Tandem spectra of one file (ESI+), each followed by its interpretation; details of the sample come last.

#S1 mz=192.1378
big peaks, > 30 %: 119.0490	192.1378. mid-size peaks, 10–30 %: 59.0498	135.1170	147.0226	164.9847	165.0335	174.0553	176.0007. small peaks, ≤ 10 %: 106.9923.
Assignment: The ion is C12H18NO+. Class: Benzene and substituted derivatives. Estimated probability 0.97. Eluted at 160 s.
Annotated peaks: 59.0498: C3H7O+; 119.0490: C8H7O+; 135.1170: C10H15+; 192.1378: C12H18NO+ (precursor)

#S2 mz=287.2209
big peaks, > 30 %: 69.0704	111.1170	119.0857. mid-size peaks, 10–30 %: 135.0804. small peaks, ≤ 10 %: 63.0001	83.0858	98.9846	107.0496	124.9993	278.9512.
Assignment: Best structure, with high confidence: 2,2,4-Trimethyl-1,3-pentadienol diisobutyrate, CC(C)C(=O)OCC(C)(C)C(OC(=O)C(C)C)C(C)C (C16H30O4, [M+H]+). Class: Carboxylic acids and derivatives. Estimated probability 0.95. Eluted at 162 s.
Annotated peaks: 69.0704: C5H9+; 83.0858: C6H11+; 107.0496: C7H7O+; 111.1170: C8H15+; 119.0857: C9H11+; 135.0804: C9H11O+
Candidates for C16H30O4 [M+H]+, with the chance of each: 2,2,4-Trimethyl-1,3-pentadienol diisobutyrate, CC(C)C(=O)OCC(C)(C)C(OC(=O)C(C)C)C(C)C: 95%; not listed: 5%

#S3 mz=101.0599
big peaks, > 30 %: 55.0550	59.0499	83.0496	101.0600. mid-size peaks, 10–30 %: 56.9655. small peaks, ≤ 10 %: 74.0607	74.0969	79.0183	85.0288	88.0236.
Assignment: Likely formula C5H8O2 ([M+H]+, ion C5H9O2+). Estimated probability 0.99. Eluted at 165 s.
Annotated peaks: 55.0550: C4H7+; 59.0499: C3H7O+; 83.0496: C5H7O+; 101.0600: C5H9O2+ (precursor)
Candidates for C5H8O2 [M+H]+, with the chance of each: Acetylacetone, CC(=O)CC(C)=O: 35%; 4-Oxopentanal, CC(=O)CCC=O: 10%; Glutaraldehyde, O=CCCCC=O: 9%; not listed: 46%

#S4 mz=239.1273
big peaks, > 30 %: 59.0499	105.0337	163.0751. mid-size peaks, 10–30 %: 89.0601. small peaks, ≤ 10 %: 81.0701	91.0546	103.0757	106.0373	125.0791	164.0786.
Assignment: Likely formula C13H18O4 ([M+H]+, ion C13H19O4+). Estimated probability 0.99. Eluted at 166 s.
Annotated peaks: 59.0499: C3H7O+; 89.0601: C4H9O2+; 91.0546: C7H7+; 103.0757: C5H11O2+; 105.0337: C7H5O+; 163.0751: C10H11O2+
Candidates for C13H18O4 [M+H]+, with the chance of each: 2-[2-(2-methoxyethoxy)ethoxy]-1-phenylethanone, COCCOCCOCC(=O)c1ccccc1: 14%; 1-(2-hydroxypropoxy)propan-2-yl benzoate, CC(O)COCC(C)OC(=O)c1ccccc1: 9%; not listed: 77%

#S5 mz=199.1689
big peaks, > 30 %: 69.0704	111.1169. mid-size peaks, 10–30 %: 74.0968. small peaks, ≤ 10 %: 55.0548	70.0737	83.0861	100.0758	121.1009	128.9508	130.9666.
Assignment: The ion is C12H23O2+. Estimated probability 1.00. Eluted at 167 s.
Annotated peaks: 55.0548: C4H7+; 69.0704: C5H9+; 83.0861: C6H11+; 111.1169: C8H15+

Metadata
The study covers: Bacteria, Fungi
Acquired on: Q Exactive Plus
Setting: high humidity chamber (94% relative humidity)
Material: building material coupon swab
Project: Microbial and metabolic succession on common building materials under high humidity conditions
